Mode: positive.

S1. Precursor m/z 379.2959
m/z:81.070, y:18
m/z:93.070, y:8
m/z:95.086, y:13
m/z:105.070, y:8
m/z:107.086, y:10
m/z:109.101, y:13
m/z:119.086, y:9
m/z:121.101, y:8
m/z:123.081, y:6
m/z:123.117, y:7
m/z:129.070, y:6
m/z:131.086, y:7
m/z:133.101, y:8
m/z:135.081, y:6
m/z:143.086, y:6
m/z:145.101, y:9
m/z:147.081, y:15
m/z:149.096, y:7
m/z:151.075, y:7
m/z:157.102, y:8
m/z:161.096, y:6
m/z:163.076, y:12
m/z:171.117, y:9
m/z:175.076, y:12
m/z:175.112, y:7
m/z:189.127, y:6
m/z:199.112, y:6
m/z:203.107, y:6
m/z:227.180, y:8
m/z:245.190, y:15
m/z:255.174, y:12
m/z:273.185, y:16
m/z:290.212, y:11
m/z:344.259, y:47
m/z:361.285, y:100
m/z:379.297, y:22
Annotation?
C22H39N2O3+; most likely C22H38N2O3 as [M+H]+. No structure assigned. RT 503 s.

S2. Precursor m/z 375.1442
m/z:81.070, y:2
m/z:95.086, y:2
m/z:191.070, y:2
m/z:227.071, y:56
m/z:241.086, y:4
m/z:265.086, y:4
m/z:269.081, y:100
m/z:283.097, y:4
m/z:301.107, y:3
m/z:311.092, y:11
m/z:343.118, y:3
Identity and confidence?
C20H23O7+; most likely C20H22O7 as [M+H]+. No structure assigned. RT 504 s.

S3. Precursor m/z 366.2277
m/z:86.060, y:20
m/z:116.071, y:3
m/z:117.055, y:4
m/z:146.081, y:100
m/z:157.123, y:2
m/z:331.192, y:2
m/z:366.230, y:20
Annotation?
Composition C20H32NO5+; not identified further. RT 505 s.

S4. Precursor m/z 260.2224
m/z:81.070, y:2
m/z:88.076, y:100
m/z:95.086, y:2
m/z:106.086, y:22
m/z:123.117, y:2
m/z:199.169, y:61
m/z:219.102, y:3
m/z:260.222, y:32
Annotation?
C14H30NO3+; most likely C14H29NO3 as [M+H]+. No structure assigned. Likely class: Fatty Acyls. RT 506 s.
Possible structures for C14H29NO3 [M+H]+ (probability): N,N-bis(2-hydroxyethyl)decanamide, CCCCCCCCCC(=O)N(CCO)CCO (0.30) | 2-(2-hydroxyethylamino)ethyl decanoate, CCCCCCCCCC(=O)OCCNCCO (0.09) | something else (0.61)

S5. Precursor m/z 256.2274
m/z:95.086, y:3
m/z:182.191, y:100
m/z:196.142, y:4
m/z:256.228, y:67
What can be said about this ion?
C15H30NO2+; most likely C15H29NO2 as [M+H]+. No structure assigned. RT 506 s.

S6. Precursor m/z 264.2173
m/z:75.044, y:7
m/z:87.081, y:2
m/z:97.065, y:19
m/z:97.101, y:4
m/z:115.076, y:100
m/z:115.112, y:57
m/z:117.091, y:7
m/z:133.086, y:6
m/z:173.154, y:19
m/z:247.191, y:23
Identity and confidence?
C13H30NO4+; most likely C13H26O4 as [M+NH4]+. No structure assigned. RT 511 s.

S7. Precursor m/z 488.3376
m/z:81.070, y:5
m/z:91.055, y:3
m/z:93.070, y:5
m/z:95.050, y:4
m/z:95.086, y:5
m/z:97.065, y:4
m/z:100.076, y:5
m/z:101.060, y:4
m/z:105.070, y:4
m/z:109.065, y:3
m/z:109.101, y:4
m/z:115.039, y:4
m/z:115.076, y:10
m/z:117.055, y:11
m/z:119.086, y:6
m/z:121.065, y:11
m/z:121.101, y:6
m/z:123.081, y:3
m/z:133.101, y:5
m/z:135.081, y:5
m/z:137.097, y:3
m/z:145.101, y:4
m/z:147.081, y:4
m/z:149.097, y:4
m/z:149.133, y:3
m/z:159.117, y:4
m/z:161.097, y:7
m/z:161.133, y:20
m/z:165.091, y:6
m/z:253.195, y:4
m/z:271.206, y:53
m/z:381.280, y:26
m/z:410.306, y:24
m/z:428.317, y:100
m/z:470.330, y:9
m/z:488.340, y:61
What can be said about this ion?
Composition C29H46NO5+; not identified further. Likely class: Steroids and steroid derivatives. RT 516 s.

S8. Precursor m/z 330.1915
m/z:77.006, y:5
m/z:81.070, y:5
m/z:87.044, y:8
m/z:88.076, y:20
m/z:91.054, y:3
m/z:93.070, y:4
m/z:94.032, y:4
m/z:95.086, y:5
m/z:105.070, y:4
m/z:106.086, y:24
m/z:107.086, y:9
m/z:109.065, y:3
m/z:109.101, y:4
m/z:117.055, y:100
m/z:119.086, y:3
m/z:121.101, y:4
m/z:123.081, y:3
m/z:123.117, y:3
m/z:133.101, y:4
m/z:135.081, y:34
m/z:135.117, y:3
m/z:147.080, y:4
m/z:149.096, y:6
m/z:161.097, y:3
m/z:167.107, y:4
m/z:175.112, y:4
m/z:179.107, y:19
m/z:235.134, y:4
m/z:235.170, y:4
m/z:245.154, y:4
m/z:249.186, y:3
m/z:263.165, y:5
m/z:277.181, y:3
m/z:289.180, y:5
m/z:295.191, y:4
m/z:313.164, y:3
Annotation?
Composition C16H28NO6+; not identified further. RT 520 s.

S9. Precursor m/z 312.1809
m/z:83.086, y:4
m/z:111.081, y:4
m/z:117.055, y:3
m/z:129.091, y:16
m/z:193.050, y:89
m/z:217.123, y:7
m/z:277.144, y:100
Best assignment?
C16H26NO5+; most likely C16H22O5 as [M+NH4]+. No structure assigned. RT 521 s.

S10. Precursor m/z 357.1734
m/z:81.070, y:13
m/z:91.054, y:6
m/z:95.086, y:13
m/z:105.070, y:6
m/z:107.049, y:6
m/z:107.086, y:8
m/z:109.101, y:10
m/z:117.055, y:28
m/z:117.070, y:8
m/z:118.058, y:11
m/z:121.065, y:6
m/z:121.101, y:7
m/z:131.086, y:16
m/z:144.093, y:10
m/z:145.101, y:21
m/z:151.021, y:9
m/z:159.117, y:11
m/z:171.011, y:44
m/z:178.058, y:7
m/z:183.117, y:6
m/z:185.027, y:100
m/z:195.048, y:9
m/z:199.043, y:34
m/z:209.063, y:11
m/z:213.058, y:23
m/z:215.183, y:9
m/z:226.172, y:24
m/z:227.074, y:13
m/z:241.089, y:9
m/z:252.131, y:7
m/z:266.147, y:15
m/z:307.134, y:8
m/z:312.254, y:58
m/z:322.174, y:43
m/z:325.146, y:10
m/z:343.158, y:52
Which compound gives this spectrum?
C18H29O5S+; most likely C18H28O5S as [M+H]+. No structure assigned. RT 523 s.

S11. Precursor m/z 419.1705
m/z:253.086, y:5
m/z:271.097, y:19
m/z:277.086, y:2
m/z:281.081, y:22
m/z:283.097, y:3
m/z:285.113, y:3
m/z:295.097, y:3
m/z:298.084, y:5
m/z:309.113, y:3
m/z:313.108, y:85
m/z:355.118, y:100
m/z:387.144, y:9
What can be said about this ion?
C22H27O8+; most likely C22H26O8 as [M+H]+. No structure assigned. RT 526 s.

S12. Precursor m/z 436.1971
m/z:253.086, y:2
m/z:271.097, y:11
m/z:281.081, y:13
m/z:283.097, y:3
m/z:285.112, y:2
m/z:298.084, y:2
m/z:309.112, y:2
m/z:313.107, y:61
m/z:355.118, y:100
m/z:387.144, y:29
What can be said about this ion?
C22H30NO8+; most likely C22H26O8 as [M+NH4]+. No structure assigned. RT 527 s.

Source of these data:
Source given for the study: environmental samples
Acquired on: Q Exactive
Study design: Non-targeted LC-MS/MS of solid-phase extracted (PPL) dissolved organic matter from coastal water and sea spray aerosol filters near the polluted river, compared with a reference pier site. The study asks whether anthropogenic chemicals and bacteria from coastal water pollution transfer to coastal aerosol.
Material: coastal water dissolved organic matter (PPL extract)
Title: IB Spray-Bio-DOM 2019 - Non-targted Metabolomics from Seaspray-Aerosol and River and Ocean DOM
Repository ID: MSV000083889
